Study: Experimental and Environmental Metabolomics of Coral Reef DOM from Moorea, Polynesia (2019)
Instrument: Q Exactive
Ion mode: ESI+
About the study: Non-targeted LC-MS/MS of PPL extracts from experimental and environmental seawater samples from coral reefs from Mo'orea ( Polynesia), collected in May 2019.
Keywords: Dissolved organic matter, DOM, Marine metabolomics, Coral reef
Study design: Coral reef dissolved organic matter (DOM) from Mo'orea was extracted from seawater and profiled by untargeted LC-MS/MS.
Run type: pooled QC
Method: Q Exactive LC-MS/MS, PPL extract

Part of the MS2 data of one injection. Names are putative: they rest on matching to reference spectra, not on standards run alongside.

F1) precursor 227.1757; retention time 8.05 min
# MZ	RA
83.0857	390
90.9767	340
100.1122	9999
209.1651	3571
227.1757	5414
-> Composition C12H23N2O2+; not identified further.
Peaks:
  100.1122 = C6H14N+
  209.1651 = C12H21N2O+ loss of H2O
  227.1757 = C12H23N2O2+ (precursor)

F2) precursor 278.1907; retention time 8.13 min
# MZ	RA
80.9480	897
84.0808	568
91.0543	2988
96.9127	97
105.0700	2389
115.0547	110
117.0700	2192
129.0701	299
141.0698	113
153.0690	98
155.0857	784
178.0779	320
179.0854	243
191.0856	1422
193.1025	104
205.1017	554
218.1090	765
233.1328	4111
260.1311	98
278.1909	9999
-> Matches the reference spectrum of Amitriptyline. Formula C20H23N, ion [M+H]+, structure CN(C)CCC=C1c2ccccc2CCc2ccccc21.
Peaks:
  84.0808 = C5H10N+
  91.0543 = C7H7+ benzyl/tropylium
  105.0700 = C8H9+
  115.0547 = C9H7+
  117.0700 = C9H9+
  129.0701 = C10H9+
  141.0698 = C11H9+
  155.0857 = C12H11+
  179.0854 = C14H11+ loss of C6H13N
  191.0856 = C15H11+ loss of C5H13N
  205.1017 = C16H13+ (*C=C1c2ccccc2CCc2ccccc21)
  218.1090 = C17H14+•
  233.1328 = C18H17+ loss of C2H7N
  278.1909 = C20H24N+ (precursor)

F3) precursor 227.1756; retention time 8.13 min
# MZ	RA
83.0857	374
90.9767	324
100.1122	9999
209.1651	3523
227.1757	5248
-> Composition C12H23N2O2+; not identified further.
Peaks:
  100.1122 = C6H14N+
  209.1651 = C12H21N2O+ loss of H2O
  227.1757 = C12H23N2O2+ (precursor)

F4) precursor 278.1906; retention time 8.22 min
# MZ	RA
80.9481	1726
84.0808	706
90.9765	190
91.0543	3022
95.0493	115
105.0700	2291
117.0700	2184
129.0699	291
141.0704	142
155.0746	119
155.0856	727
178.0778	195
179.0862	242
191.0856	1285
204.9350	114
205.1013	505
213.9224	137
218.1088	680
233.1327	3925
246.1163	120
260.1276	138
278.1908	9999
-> Composition C20H24N+; not identified further. Likely class: Dibenzocycloheptenes.
Peaks:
  84.0808 = C5H10N+
  91.0543 = C7H7+
  105.0700 = C8H9+
  117.0700 = C9H9+
  129.0699 = C10H9+
  155.0856 = C12H11+
  179.0862 = C14H11+ loss of C6H13N
  191.0856 = C15H11+ loss of C5H13N
  205.1013 = C16H13+ loss of C4H11N
  218.1088 = C17H14+•
  233.1327 = C18H17+ loss of C2H7N
  278.1908 = C20H24N+ (precursor)

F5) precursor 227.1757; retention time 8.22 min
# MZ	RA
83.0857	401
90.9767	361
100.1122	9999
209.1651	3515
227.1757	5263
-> Composition C12H23N2O2+; not identified further.
Peaks:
  83.0857 = C6H11+
  100.1122 = C6H14N+
  209.1651 = C12H21N2O+ loss of H2O
  227.1757 = C12H23N2O2+ (precursor)

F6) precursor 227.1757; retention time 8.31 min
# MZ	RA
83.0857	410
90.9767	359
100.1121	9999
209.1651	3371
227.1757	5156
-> Composition C12H23N2O2+; not identified further.
Peaks:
  83.0857 = C6H11+
  100.1121 = C6H14N+
  209.1651 = C12H21N2O+ loss of H2O
  227.1757 = C12H23N2O2+ (precursor)

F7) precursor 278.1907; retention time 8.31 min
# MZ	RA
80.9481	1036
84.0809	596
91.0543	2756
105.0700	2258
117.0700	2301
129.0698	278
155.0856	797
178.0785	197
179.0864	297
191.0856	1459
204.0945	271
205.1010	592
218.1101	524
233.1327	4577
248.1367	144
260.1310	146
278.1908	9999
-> Putatively Amitriptyline (C20H23N, [M+H]+): CN(C)CCC=C1c2ccccc2CCc2ccccc21.
Peaks:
  84.0809 = C5H10N+
  91.0543 = C7H7+ benzyl/tropylium
  105.0700 = C8H9+
  117.0700 = C9H9+
  129.0698 = C10H9+
  155.0856 = C12H11+
  179.0864 = C14H11+ loss of C6H13N
  191.0856 = C15H11+ loss of C5H13N
  205.1010 = C16H13+ (*C=C1c2ccccc2CCc2ccccc21)
  218.1101 = C17H14+•
  233.1327 = C18H17+ loss of C2H7N
  278.1908 = C20H24N+ (precursor)

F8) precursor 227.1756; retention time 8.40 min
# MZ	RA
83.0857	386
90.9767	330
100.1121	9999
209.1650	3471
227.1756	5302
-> Composition C12H23N2O2+; not identified further.
Peaks:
  100.1121 = C6H14N+
  209.1650 = C12H21N2O+ loss of H2O
  227.1756 = C12H23N2O2+ (precursor)

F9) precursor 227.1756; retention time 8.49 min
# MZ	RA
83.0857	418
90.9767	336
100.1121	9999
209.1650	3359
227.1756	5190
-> Composition C12H23N2O2+; not identified further.
Peaks:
  83.0857 = C6H11+
  100.1121 = C6H14N+
  209.1650 = C12H21N2O+ loss of H2O
  227.1756 = C12H23N2O2+ (precursor)

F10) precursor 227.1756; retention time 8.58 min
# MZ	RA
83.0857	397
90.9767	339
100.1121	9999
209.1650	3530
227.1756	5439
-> Composition C12H23N2O2+; not identified further.
Peaks:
  100.1121 = C6H14N+
  209.1650 = C12H21N2O+ loss of H2O
  227.1756 = C12H23N2O2+ (precursor)

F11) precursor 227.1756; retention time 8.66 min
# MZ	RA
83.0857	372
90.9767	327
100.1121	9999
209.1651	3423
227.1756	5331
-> Composition C12H23N2O2+; not identified further.
Peaks:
  100.1121 = C6H14N+
  209.1651 = C12H21N2O+ loss of H2O
  227.1756 = C12H23N2O2+ (precursor)

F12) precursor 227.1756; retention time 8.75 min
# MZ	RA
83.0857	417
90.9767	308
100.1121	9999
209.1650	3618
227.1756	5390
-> Composition C12H23N2O2+; not identified further.
Peaks:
  83.0857 = C6H11+
  100.1121 = C6H14N+
  209.1650 = C12H21N2O+ loss of H2O
  227.1756 = C12H23N2O2+ (precursor)

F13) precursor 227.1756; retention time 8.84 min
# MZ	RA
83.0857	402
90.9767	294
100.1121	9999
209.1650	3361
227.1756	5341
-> Composition C12H23N2O2+; not identified further.
Peaks:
  83.0857 = C6H11+
  100.1121 = C6H14N+
  209.1650 = C12H21N2O+ loss of H2O
  227.1756 = C12H23N2O2+ (precursor)

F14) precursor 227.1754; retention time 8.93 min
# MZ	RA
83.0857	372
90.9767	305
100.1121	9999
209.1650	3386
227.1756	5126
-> Composition C12H23N2O2+; not identified further.
Peaks:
  100.1121 = C6H14N+
  209.1650 = C12H21N2O+ loss of H2O
  227.1756 = C12H23N2O2+ (precursor)

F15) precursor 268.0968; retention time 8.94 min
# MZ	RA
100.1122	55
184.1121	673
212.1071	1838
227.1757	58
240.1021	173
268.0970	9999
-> Composition C16H14NO3+; not identified further. Likely class: Coumarins and derivatives.
Chance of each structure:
  0.30 Coumarin 343, O=C(O)c1cc2cc3c4c(c2oc1=O)CCCN4CCC3 as [M+H-H2O]+
  0.04 Cc1cc(=O)oc2c1c(=O)n1c3c(cccc23)CCC1 as [M+H]+
  0.66 other
Peaks:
  184.1121 = C13H14N+ loss of C3O3
  212.1071 = C14H14NO+ loss of C2O2
  240.1021 = C15H14NO2+ loss of CO
  268.0970 = C16H14NO3+ (precursor)

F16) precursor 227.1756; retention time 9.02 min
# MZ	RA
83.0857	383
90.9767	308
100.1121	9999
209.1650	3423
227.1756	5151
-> Composition C12H23N2O2+; not identified further.
Peaks:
  100.1121 = C6H14N+
  209.1650 = C12H21N2O+ loss of H2O
  227.1756 = C12H23N2O2+ (precursor)

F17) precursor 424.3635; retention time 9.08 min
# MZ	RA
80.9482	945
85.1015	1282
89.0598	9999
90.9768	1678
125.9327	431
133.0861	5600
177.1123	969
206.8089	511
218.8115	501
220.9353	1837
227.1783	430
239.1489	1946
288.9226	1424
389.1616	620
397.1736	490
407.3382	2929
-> Laureth-5, CCCCCCCCCCCCOCCOCCOCCOCCOCCO or a close isomer (C22H46O6, [M+NH4]+).
Chance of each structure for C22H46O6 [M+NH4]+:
  0.33 Laureth-5, CCCCCCCCCCCCOCCOCCOCCOCCOCCO
  0.04 CCCCCCC(C)CCCCOCCOCCOCCOCCOCCO
  0.03 CCCCCCCC(C)CCCOCCOCCOCCOCCOCCO
  0.60 other
Peaks:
  85.1015 = C6H13+
  239.1489 = C10H23O6+
  407.3382 = C22H47O6+ loss of NH3

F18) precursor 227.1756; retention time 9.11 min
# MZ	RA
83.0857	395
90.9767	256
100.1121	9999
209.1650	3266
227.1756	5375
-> Composition C12H23N2O2+; not identified further.
Peaks:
  100.1121 = C6H14N+
  209.1650 = C12H21N2O+ loss of H2O
  227.1756 = C12H23N2O2+ (precursor)

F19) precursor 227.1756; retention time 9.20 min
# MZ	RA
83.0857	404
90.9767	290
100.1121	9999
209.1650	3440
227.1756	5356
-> Composition C12H23N2O2+; not identified further.
Peaks:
  83.0857 = C6H11+
  100.1121 = C6H14N+
  209.1650 = C12H21N2O+ loss of H2O
  227.1756 = C12H23N2O2+ (precursor)

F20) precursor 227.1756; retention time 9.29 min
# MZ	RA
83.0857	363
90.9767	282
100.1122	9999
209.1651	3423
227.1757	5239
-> Composition C12H23N2O2+; not identified further.
Peaks:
  100.1122 = C6H14N+
  209.1651 = C12H21N2O+ loss of H2O
  227.1757 = C12H23N2O2+ (precursor)

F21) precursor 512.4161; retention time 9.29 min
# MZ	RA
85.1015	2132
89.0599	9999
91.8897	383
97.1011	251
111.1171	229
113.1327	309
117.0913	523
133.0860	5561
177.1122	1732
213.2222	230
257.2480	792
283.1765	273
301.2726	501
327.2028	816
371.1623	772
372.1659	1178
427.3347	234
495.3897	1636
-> Composition C26H58NO8+; not identified further.
Peaks:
  85.1015 = C6H13+
  89.0599 = C4H9O2+
  117.0913 = C6H13O2+
  133.0860 = C6H13O3+
  177.1122 = C8H17O4+
  257.2480 = C16H33O2+
  327.2028 = C14H31O8+
  495.3897 = C26H55O8+ loss of NH3

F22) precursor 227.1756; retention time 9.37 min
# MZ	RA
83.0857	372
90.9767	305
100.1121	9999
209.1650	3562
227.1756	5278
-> Composition C12H23N2O2+; not identified further.
Peaks:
  100.1121 = C6H14N+
  209.1650 = C12H21N2O+ loss of H2O
  227.1756 = C12H23N2O2+ (precursor)

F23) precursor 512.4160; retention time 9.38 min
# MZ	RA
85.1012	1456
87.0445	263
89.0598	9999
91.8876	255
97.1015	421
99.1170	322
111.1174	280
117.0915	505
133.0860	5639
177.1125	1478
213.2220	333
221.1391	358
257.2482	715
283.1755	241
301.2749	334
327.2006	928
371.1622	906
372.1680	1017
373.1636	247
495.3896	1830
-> Composition C26H58NO8+; not identified further. Likely class: Organooxygen compounds.
Peaks:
  85.1012 = C6H13+
  89.0598 = C4H9O2+
  97.1015 = C7H13+
  117.0915 = C6H13O2+
  133.0860 = C6H13O3+
  177.1125 = C8H17O4+
  257.2482 = C16H33O2+
  327.2006 = C14H31O8+
  495.3896 = C26H55O8+ loss of NH3

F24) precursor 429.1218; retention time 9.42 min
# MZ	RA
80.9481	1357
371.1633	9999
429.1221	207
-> No confident match or formula.

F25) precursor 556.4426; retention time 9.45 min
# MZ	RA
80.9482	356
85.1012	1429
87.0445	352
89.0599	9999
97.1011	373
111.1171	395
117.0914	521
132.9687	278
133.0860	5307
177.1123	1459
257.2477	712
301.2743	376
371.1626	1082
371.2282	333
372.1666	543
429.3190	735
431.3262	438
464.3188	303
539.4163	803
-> Composition C28H62NO9+; not identified further.
Peaks:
  85.1012 = C6H13+
  89.0599 = C4H9O2+
  117.0914 = C6H13O2+
  133.0860 = C6H13O3+
  177.1123 = C8H17O4+
  257.2477 = C16H33O2+
  539.4163 = C28H59O9+ loss of NH3
